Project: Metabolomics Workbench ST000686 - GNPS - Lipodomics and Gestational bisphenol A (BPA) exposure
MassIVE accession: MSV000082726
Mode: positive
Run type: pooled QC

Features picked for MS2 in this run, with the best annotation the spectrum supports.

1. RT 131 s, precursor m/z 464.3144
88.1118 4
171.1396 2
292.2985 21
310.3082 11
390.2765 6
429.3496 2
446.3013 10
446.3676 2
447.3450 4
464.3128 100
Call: Lipid LPE O-18:2 (C23H46NO6P, [M+H]+); chains and positions are not fixed.
Peaks:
- 464.3128 C23H47NO6P+ precursor
- 446.3013 C23H45NO5P+ loss of H2O
- 390.2765 C20H41NO4P+ loss of C3H6O2
- 310.3082 C20H40NO+
- 292.2985 C20H38N+
- 88.1118 C5H14N+

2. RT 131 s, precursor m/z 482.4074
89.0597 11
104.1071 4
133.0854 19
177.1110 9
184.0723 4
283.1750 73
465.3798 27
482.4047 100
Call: Likely formula C25H52O7 ([M+NH4]+, ion C25H56NO7+).
Structure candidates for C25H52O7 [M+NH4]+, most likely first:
- CCCCCCCCCCCCCOCCOCCOCCOCCOCCOCCO, p=22%
- CCCCCCCCCCCC(C)OCCOCCOCCOCCOCCOCCO (in silico), p=10%
- none of these, p=68%
Peaks:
- 482.4047 C25H56NO7+ precursor
- 465.3798 C25H53O7+ loss of NH3
- 283.1750 C12H27O7+

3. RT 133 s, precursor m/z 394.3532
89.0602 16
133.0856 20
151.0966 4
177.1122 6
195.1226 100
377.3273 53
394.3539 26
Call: Likely formula C21H44O5 ([M+NH4]+, ion C21H48NO5+).
Structure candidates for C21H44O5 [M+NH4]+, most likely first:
- 2-[2-[2-(2-tridecoxyethoxy)ethoxy]ethoxy]ethanol, CCCCCCCCCCCCCOCCOCCOCCOCCO, p=26%
- 2-[2-[2-[2-(11-methyldodecoxy)ethoxy]ethoxy]ethoxy]ethanol, CC(C)CCCCCCCCCCOCCOCCOCCOCCO, p=3%
- none of these, p=71%
Peaks:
- 394.3539 C21H48NO5+ precursor
- 377.3273 C21H45O5+ loss of NH3
- 195.1226 C8H19O5+
- 151.0966 C6H15O4+

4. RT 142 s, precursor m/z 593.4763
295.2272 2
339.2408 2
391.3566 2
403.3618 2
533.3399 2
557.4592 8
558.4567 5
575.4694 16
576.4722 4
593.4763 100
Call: The ion is C36H65O6+.
Peaks:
- 593.4763 C36H65O6+ precursor
- 575.4694 C36H63O5+ loss of H2O
- 557.4592 C36H61O4+ loss of 2 H2O
- 391.3566 C26H47O2+
- 295.2272 C18H31O3+

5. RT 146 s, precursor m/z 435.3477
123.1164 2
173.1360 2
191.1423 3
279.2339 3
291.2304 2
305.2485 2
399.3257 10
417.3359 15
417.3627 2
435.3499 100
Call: Formula only (level 4): ion C27H47O4+; adduct uncertain.
Peaks:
- 435.3499 C27H47O4+ precursor
- 417.3359 C27H45O3+ loss of H2O
- 399.3257 C27H43O2+ loss of 2 H2O
- 305.2485 C20H33O2+
- 291.2304 C19H31O2+
- 279.2339 C18H31O2+
- 191.1423 C13H19O+
- 123.1164 C9H15+

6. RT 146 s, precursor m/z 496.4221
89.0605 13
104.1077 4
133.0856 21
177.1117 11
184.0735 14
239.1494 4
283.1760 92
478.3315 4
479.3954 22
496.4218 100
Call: Likely formula C26H54O7 ([M+NH4]+, ion C26H58NO7+).
Structure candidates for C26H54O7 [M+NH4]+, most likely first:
- 3,6,9,12,15,18-Hexaoxadotriacontan-1-ol, CCCCCCCCCCCCCCOCCOCCOCCOCCOCCOCCO, p=48%
- CCCCCCCCCCCCC(C)OCCOCCOCCOCCOCCOCCO (in silico), p=5%
- none of these, p=47%
Peaks:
- 496.4218 C26H58NO7+ precursor
- 479.3954 C26H55O7+ loss of NH3
- 283.1760 C12H27O7+

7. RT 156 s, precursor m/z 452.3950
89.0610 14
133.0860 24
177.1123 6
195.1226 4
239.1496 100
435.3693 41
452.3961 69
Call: Likely formula C24H50O6 ([M+NH4]+, ion C24H54NO6+).
Structure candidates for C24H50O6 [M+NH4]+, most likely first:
- CCCCCCCCCCCCCCOCCOCCOCCOCCOCCO, p=43%
- CCCCCCCCCCCCC(C)OCCOCCOCCOCCOCCO (in silico), p=5%
- none of these, p=52%
Peaks:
- 452.3961 C24H54NO6+ precursor
- 435.3693 C24H51O6+ loss of NH3
- 239.1496 C10H23O6+

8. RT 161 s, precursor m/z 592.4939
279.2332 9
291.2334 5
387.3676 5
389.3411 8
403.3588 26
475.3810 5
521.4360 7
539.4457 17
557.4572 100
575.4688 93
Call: Likely formula C36H62O5 ([M+NH4]+, ion C36H66NO5+).
Peaks:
- 575.4688 C36H63O5+ loss of NH3
- 557.4572 C36H61O4+ loss of H2O + NH3
- 539.4457 C36H59O3+ loss of 2 H2O + NH3
- 521.4360 C36H57O2+ loss of H9NO3
- 403.3588 C27H47O2+
- 389.3411 C26H45O2+
- 291.2334 C19H31O2+
- 279.2332 C18H31O2+
